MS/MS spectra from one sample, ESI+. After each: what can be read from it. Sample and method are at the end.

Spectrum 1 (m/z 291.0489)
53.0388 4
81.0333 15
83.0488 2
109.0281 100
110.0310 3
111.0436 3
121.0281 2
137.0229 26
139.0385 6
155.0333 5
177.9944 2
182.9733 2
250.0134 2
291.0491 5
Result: Ion C14H11O7+, likely [M+H]+ of C14H10O7; structure open. Eluted at 0.6 min.
Fragment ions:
291.0491 precursor
155.0333 C7H7O4+
139.0385 C7H7O3+
137.0229 C7H5O3+
109.0281 C6H5O2+
81.0333 C5H5O+

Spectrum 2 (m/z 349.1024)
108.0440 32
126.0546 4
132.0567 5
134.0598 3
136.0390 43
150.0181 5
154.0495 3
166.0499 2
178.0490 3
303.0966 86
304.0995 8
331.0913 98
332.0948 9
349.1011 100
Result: The ion is C16H17N2O7+. Eluted at 1.6 min.
Fragment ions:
349.1011 precursor
331.0913 C16H15N2O6+ (loss of H2O)
303.0966 C15H15N2O5+ (loss of CH2O2)
150.0181 C7H4NO3+
136.0390 C7H6NO2+
108.0440 C6H6NO+

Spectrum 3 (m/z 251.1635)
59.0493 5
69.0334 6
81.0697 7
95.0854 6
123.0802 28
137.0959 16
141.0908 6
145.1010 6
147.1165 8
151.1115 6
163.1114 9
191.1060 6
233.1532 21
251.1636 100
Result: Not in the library, but it fragments like 1-methyl-4-(6-methylhept-5-en-2-yl)-2,3-dioxabicyclo[2.2.2]oct-5-ene (CC(C)=CCCC(C)C12C=CC(C)(CC1)OO2) offset by +13.9793 = +O -H2. That gives C15H22O3 ([M+H]+). The formula is firmer than the structure. Eluted at 3.8 min.
Fragment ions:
251.1636 precursor
233.1532 C15H21O2+ (loss of H2O)
163.1114 C11H15O+ (loss of C4H8O2)
151.1115 C10H15O+
147.1165 C11H15+
145.1010 C11H13+
137.0959 C9H13O+
123.0802 C8H11O+
95.0854 C7H11+
81.0697 C6H9+
69.0334 C4H5O+
59.0493 C3H7O+

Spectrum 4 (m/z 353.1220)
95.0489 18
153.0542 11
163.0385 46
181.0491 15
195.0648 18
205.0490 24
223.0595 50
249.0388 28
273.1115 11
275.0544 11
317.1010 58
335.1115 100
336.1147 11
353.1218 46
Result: The ion is C17H21O8+. Eluted at 3.1 min.
Fragment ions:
353.1218 precursor
335.1115 C17H19O7+ (loss of H2O)
317.1010 C17H17O6+ (loss of 2 H2O)
275.0544 C14H11O6+ (loss of C3H10O2)
273.1115 C16H17O4+ (loss of CH4O4)
249.0388 C12H9O6+
223.0595 C11H11O5+
205.0490 C11H9O4+
195.0648 C10H11O4+
181.0491 C9H9O4+
163.0385 C9H7O3+
153.0542 C8H9O3+
95.0489 C6H7O+

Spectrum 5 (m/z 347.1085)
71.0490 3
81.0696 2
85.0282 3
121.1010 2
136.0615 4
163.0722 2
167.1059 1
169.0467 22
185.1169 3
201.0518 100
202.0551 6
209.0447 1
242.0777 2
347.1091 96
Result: Ion C16H20NaO7+, likely [M+Na]+ of C16H20O7; structure open. Eluted at 3.4 min.
Fragment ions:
347.1091 precursor
201.0518 C10H10NaO3+
169.0467 C6H10NaO4+

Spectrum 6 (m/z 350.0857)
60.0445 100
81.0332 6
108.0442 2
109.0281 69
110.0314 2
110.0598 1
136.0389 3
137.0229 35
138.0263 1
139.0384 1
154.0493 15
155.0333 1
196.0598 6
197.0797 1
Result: Ion formula probably C16H16NO8+. Eluted at 0.6 min.
Fragment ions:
196.0598 C9H10NO4+
154.0493 C7H8NO3+
137.0229 C7H5O3+
109.0281 C6H5O2+
81.0332 C5H5O+
60.0445 C2H6NO+

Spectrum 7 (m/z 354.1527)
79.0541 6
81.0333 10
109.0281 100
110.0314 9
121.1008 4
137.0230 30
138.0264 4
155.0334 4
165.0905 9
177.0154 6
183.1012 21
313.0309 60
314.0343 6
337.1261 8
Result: Ion C17H24NO7+, likely [M+NH4]+ of C17H20O7; structure open. Eluted at 0.6 min.
Fragment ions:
183.1012 C10H15O3+
165.0905 C10H13O2+
155.0334 C7H7O4+
137.0230 C7H5O3+
109.0281 C6H5O2+
81.0333 C5H5O+
79.0541 C6H7+

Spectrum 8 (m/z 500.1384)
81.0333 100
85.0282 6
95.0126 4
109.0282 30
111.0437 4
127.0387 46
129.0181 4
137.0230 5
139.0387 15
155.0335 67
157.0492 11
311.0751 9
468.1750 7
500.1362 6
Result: Ion C21H26NO13+, likely [M+NH4]+ of C21H22O13; structure open. Eluted at 3.6 min.
Fragment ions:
500.1362 precursor
311.0751 C14H15O8+
157.0492 C7H9O4+
155.0335 C7H7O4+
139.0387 C7H7O3+
137.0230 C7H5O3+
129.0181 C5H5O4+
127.0387 C6H7O3+
109.0282 C6H5O2+
95.0126 C5H3O2+
85.0282 C4H5O2+
81.0333 C5H5O+

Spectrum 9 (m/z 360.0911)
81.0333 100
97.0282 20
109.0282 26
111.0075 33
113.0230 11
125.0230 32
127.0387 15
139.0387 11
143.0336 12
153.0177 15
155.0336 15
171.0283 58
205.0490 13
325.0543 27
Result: Ion formula probably C14H18NO10+. Eluted at 0.8 min.
Fragment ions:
325.0543 C14H13O9+ (loss of H2O + NH3)
205.0490 C11H9O4+
171.0283 C7H7O5+
155.0336 C7H7O4+
153.0177 C7H5O4+
143.0336 C6H7O4+
139.0387 C7H7O3+
127.0387 C6H7O3+
125.0230 C6H5O3+
113.0230 C5H5O3+
111.0075 C5H3O3+
109.0282 C6H5O2+
97.0282 C5H5O2+
81.0333 C5H5O+

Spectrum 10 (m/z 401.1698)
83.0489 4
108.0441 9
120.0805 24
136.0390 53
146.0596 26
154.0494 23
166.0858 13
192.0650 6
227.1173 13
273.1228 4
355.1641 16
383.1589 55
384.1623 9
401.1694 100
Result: Formula only (level 4): C21H24N2O6, [M+H]+. Eluted at 3.2 min.
Fragment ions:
401.1694 precursor
383.1589 C21H23N2O5+ (loss of H2O)
355.1641 C20H23N2O4+ (loss of CH2O2)
273.1228 C15H17N2O3+
227.1173 C14H15N2O+
192.0650 C10H10NO3+
166.0858 C9H12NO2+
154.0494 C7H8NO3+
146.0596 C9H8NO+
136.0390 C7H6NO2+
120.0805 C8H10N+
108.0441 C6H6NO+
83.0489 C5H7O+

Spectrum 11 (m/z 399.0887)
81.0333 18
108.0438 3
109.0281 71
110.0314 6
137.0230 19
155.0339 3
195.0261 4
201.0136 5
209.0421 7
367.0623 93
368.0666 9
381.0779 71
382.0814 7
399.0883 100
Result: Ion C15H20NaO11+, likely [M+Na]+ of C15H20O11; structure open. Another ion of the same compound would help confirm this. Eluted at 0.7 min.
Fragment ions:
399.0883 precursor
381.0779 C15H18NaO10+ (loss of H2O)
367.0623 C14H16NaO10+ (loss of CH4O)
209.0421 C8H10NaO5+
195.0261 C7H8NaO5+
137.0230 C7H5O3+
109.0281 C6H5O2+
81.0333 C5H5O+

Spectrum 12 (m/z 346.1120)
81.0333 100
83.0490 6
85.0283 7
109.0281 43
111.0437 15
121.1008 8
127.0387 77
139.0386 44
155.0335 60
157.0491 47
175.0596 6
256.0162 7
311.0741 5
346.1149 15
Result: The ion is C14H20NO9+. Eluted at 2.8 min.
Fragment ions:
346.1149 precursor
175.0596 C7H11O5+
157.0491 C7H9O4+
155.0335 C7H7O4+
139.0386 C7H7O3+
127.0387 C6H7O3+
111.0437 C6H7O2+
109.0281 C6H5O2+
85.0283 C4H5O2+
83.0490 C5H7O+
81.0333 C5H5O+

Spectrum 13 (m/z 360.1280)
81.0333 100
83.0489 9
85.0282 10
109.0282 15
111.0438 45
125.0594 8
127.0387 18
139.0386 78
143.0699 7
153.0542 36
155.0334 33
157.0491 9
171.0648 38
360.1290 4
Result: Ion C15H22NO9+, likely [M+NH4]+ of C15H18O9; structure open. Eluted at 3.0 min.
Fragment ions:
360.1290 precursor
171.0648 C8H11O4+
157.0491 C7H9O4+
155.0334 C7H7O4+
153.0542 C8H9O3+
143.0699 C7H11O3+
139.0386 C7H7O3+
127.0387 C6H7O3+
125.0594 C7H9O2+
111.0438 C6H7O2+
109.0282 C6H5O2+
85.0282 C4H5O2+
83.0489 C5H7O+
81.0333 C5H5O+

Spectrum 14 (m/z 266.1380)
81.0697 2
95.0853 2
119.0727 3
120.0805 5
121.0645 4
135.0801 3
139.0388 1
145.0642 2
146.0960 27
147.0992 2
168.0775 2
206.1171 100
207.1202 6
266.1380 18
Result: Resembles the [M+H]+ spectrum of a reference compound (CC(Cc1ccccc1)NC(CC(=O)O)C(=O)O, m/z 252.1230); the precursor differs by +CH2. So [M+H]+ of C14H19NO4. The scaffold is a hypothesis. Eluted at 3.8 min.
Fragment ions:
266.1380 precursor
206.1171 C12H16NO2+ (loss of C2H4O2)
146.0960 C10H12N+
135.0801 C9H11O+
121.0645 C8H9O+
120.0805 C8H10N+

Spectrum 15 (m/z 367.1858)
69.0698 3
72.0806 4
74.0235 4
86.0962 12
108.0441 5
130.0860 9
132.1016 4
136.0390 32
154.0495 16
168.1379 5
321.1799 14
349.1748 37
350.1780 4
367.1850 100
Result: Ion C18H27N2O6+, likely [M+H]+ of C18H26N2O6; structure open. Eluted at 3.1 min.
Fragment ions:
367.1850 precursor
349.1748 C18H25N2O5+ (loss of H2O)
321.1799 C17H25N2O4+ (loss of CH2O2)
168.1379 C10H18NO+
154.0495 C7H8NO3+
136.0390 C7H6NO2+
132.1016 C6H14NO2+
130.0860 C6H12NO2+
108.0441 C6H6NO+
86.0962 C5H12N+
74.0235 C2H4NO2+
72.0806 C4H10N+
69.0698 C5H9+

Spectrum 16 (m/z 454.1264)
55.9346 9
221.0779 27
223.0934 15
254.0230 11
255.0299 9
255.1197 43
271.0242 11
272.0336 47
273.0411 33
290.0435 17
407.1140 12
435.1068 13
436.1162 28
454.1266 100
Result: Level 4: C20H16FN7O5 | [M+H]+. Eluted at 1.2 min.
Fragment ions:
454.1266 precursor
436.1162 C20H15FN7O4+ (loss of H2O)
435.1068 C20H14FN7O4+•
407.1140 C19H14FN7O3+•
273.0411 C12H6FN4O3+

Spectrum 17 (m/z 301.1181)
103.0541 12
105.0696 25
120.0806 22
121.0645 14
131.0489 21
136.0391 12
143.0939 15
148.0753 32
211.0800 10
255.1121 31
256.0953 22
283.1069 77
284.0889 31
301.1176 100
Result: The ion is C16H17N2O4+. Eluted at 2.6 min.
Fragment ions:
301.1176 precursor
283.1069 C16H15N2O3+ (loss of H2O)
256.0953 C15H14NO3+ (loss of CH3NO)
255.1121 C15H15N2O2+ (loss of CH2O2)
148.0753 C9H10NO+
136.0391 C7H6NO2+
131.0489 C9H7O+
121.0645 C8H9O+
120.0806 C8H10N+
105.0696 C8H9+
103.0541 C8H7+

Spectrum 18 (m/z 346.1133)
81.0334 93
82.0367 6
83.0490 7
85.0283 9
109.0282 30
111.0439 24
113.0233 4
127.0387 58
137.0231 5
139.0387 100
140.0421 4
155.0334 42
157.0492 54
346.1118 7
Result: Ion C14H20NO9+, likely [M+NH4]+ of C14H16O9; structure open. Eluted at 1.8 min.
Fragment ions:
346.1118 precursor
157.0492 C7H9O4+
155.0334 C7H7O4+
139.0387 C7H7O3+
137.0231 C7H5O3+
127.0387 C6H7O3+
111.0439 C6H7O2+
109.0282 C6H5O2+
85.0283 C4H5O2+
83.0490 C5H7O+
81.0334 C5H5O+

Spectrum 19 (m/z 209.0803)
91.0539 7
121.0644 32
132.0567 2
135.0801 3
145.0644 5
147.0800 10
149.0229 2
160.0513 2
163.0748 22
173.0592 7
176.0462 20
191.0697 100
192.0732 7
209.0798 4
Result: Level 3: related to the [M+H]+ ion of 1-[4-hydroxy-3-(2-hydroxyethyl)phenyl]ethanone, CC(=O)c1ccc(O)c(CCO)c1, with +CO (+27.9949 Da). Formula C11H12O4, [M+H]+. The formula is firmer than the structure. Eluted at 1.1 min.
Fragment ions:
209.0798 precursor
191.0697 C11H11O3+ (loss of H2O)
176.0462 C10H8O3+•
173.0592 C11H9O2+ (loss of 2 H2O)
163.0748 C10H11O2+ (loss of CH2O2)
145.0644 C10H9O+ (loss of CH2O2 + H2O)
135.0801 C9H11O+ (loss of C2H2O3)
121.0644 C8H9O+ (loss of C3H4O3)
91.0539 C7H7+

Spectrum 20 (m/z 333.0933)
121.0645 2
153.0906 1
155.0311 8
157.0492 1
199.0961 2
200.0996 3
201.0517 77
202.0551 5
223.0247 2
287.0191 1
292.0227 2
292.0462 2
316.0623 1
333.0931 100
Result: Ion C15H18NaO7+, likely [M+Na]+ of C15H18O7; structure open. Eluted at 3.0 min.
Fragment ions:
333.0931 precursor
201.0517 C10H10NaO3+
155.0311 C5H8NaO4+

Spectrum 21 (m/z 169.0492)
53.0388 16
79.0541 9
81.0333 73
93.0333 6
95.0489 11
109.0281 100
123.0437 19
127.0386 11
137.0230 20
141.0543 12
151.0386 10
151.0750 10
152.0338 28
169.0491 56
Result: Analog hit: Vanylglycol | COc1cc(C(O)CO)ccc1O | [M+H-H2O]+ | delta +1.9793 | +O -CH2. Ion formula C8H9O4+. The scaffold is a hypothesis. Eluted at 0.9 min.
Fragment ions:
169.0491 precursor
151.0386 C8H7O3+ (loss of H2O)
137.0230 C7H5O3+ (loss of CH4O)
127.0386 C6H7O3+ (loss of C2H2O)
123.0437 C7H7O2+ (loss of CH2O2)
109.0281 C6H5O2+ (loss of C2H4O2)
95.0489 C6H7O+ (loss of C2H2O3)
93.0333 C6H5O+ (loss of C2H4O3)
81.0333 C5H5O+ (loss of C3H4O3)
79.0541 C6H7+ (loss of C2H2O4)
53.0388 C4H5+

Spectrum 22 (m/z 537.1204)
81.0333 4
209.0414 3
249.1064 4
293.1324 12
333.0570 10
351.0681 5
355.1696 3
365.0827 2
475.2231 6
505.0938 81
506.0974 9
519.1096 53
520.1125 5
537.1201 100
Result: Ion C22H26NaO14+, likely [M+Na]+ of C22H26O14; structure open. Eluted at 3.4 min.
Fragment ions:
537.1201 precursor
519.1096 C22H24NaO13+ (loss of H2O)
505.0938 C21H22NaO13+ (loss of CH4O)
351.0681 C14H16NaO9+
333.0570 C14H14NaO8+
81.0333 C5H5O+

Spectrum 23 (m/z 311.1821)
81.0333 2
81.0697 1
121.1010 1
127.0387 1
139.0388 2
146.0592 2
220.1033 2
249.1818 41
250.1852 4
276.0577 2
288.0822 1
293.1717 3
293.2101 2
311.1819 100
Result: Ion C15H28NaO5+, likely [M+Na]+ of C15H28O5; structure open. Eluted at 3.5 min.
Fragment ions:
311.1819 precursor
293.1717 C15H26NaO4+ (loss of H2O)
249.1818 C14H26NaO2+ (loss of CH2O3)
139.0388 C7H7O3+
81.0333 C5H5O+
Possible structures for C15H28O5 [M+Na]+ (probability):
3-hydroxypentadecanedioic acid, O=C(O)CCCCCCCCCCCC(O)CC(=O)O: 0.18
other: 0.82

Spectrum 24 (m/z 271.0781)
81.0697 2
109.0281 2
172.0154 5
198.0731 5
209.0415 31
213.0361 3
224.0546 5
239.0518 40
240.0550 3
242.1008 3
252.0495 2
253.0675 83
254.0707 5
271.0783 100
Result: Ion C10H16NaO7+, likely [M+Na]+ of C10H16O7; structure open. Eluted at 0.5 min.
Fragment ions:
271.0783 precursor
253.0675 C10H14NaO6+ (loss of H2O)
239.0518 C9H12NaO6+ (loss of CH4O)
209.0415 C8H10NaO5+ (loss of C2H6O2)

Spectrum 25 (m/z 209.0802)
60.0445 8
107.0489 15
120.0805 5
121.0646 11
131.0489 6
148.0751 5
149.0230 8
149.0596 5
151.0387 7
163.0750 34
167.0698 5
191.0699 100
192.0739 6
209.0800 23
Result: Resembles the [M+H]+ spectrum of 1-acetyl-2,4-dimethoxybenzene (COc1ccc(C(C)=O)c(OC)c1, m/z 181.0859); the precursor differs by +CO. That gives C11H12O4 ([M+H]+). Treat the relationship as a lead only. Eluted at 2.4 min.
Fragment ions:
209.0800 precursor
191.0699 C11H11O3+ (loss of H2O)
167.0698 C9H11O3+ (loss of C2H2O)
163.0750 C10H11O2+ (loss of CH2O2)
149.0596 C9H9O2+ (loss of C2H4O2)
131.0489 C9H7O+ (loss of C2H6O3)
121.0646 C8H9O+ (loss of C3H4O3)
107.0489 C7H7O+

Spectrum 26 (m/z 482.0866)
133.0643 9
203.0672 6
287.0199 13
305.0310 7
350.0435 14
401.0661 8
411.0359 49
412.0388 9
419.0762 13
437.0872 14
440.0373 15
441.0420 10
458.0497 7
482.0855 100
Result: The ion is best explained as C17H14F2N7O8+. Eluted at 0.9 min.
Fragment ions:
482.0855 precursor
440.0373 C14H8F2N7O8+ (loss of C3H6)
437.0872 C16H13F2N7O6+•
350.0435 C12H6F2N7O4+
133.0643 C9H9O+

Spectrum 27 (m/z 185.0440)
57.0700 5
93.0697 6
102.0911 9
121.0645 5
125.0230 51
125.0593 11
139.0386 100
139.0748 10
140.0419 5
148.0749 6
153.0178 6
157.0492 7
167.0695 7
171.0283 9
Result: Ion C8H9O5+, likely [M+H]+ of C8H8O5; structure open. Eluted at 0.5 min.
Fragment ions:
171.0283 C7H7O5+ (loss of CH2)
157.0492 C7H9O4+ (loss of CO)
153.0178 C7H5O4+ (loss of CH4O)
139.0386 C7H7O3+ (loss of CH2O2)
125.0230 C6H5O3+ (loss of C2H4O2)

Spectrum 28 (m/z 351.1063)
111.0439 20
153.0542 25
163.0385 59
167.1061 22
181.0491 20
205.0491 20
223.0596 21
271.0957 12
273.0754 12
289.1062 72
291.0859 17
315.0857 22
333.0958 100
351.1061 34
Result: The ion is C17H19O8+. Eluted at 3.2 min.
Fragment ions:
351.1061 precursor
333.0958 C17H17O7+ (loss of H2O)
315.0857 C17H15O6+ (loss of 2 H2O)
291.0859 C15H15O6+ (loss of C2H4O2)
289.1062 C16H17O5+ (loss of CH2O3)
273.0754 C15H13O5+ (loss of C2H6O3)
271.0957 C16H15O4+ (loss of CH4O4)
223.0596 C11H11O5+
205.0491 C11H9O4+
181.0491 C9H9O4+
167.1061 C10H15O2+
163.0385 C9H7O3+
153.0542 C8H9O3+
111.0439 C6H7O2+

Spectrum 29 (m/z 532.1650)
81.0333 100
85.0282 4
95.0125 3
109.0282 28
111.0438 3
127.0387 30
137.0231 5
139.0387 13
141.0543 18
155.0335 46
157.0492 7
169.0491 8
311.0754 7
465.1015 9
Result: Ion C22H30NO14+, likely [M+NH4]+ of C22H26O14; structure open. Eluted at 3.4 min.
Fragment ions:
465.1015 C21H21O12+ (loss of CH9NO2)
311.0754 C14H15O8+
169.0491 C8H9O4+
157.0492 C7H9O4+
155.0335 C7H7O4+
141.0543 C7H9O3+
139.0387 C7H7O3+
137.0231 C7H5O3+
127.0387 C6H7O3+
109.0282 C6H5O2+
81.0333 C5H5O+

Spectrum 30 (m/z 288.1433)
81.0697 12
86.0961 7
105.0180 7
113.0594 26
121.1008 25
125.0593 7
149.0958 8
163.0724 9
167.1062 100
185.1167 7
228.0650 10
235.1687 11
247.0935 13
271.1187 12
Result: Ion C13H22NO6+, likely [M+NH4]+ of C13H18O6; structure open. Eluted at 3.8 min.
Fragment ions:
185.1167 C10H17O3+
167.1062 C10H15O2+
149.0958 C10H13O+
125.0593 C7H9O2+
113.0594 C6H9O2+
105.0180 C3H5O4+
81.0697 C6H9+

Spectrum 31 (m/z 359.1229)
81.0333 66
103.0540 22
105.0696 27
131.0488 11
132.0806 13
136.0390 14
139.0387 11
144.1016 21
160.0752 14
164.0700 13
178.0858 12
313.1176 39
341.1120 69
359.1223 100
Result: Ion C18H19N2O6+, likely [M+H]+ of C18H18N2O6; structure open. Eluted at 2.8 min.
Fragment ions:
359.1223 precursor
341.1120 C18H17N2O5+ (loss of H2O)
313.1176 C17H17N2O4+ (loss of CH2O2)
178.0858 C10H12NO2+
164.0700 C9H10NO2+
160.0752 C10H10NO+
139.0387 C7H7O3+
136.0390 C7H6NO2+
132.0806 C9H10N+
131.0488 C9H7O+
105.0696 C8H9+
103.0540 C8H7+
81.0333 C5H5O+

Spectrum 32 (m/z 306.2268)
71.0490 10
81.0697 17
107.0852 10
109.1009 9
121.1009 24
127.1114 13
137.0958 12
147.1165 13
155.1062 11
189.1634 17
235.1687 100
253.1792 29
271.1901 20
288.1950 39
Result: Ion C15H32NO5+, likely [M+NH4]+ of C15H28O5; structure open. Eluted at 3.8 min.
Fragment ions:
271.1901 C15H27O4+ (loss of H2O + NH3)
253.1792 C15H25O3+ (loss of 2 H2O + NH3)
235.1687 C15H23O2+ (loss of H9NO3)
189.1634 C14H21+
155.1062 C9H15O2+
147.1165 C11H15+
137.0958 C9H13O+
127.1114 C8H15O+
109.1009 C8H13+
107.0852 C8H11+
81.0697 C6H9+
71.0490 C4H7O+

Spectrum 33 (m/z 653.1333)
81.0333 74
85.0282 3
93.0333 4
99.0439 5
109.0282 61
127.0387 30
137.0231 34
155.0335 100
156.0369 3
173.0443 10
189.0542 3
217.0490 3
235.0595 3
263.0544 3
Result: Formula only (level 4): C28H28O18, [M+H]+. Eluted at 2.3 min.
Fragment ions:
173.0443 C7H9O5+
155.0335 C7H7O4+
137.0231 C7H5O3+
127.0387 C6H7O3+
109.0282 C6H5O2+
99.0439 C5H7O2+
93.0333 C6H5O+
81.0333 C5H5O+

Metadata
Organism or sample type: Alternaria
Acquired on: Q Exactive
Sample: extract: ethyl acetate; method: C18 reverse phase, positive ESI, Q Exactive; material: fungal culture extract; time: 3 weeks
Data set: Chemical and Genetic Fungal Diversity
Accession: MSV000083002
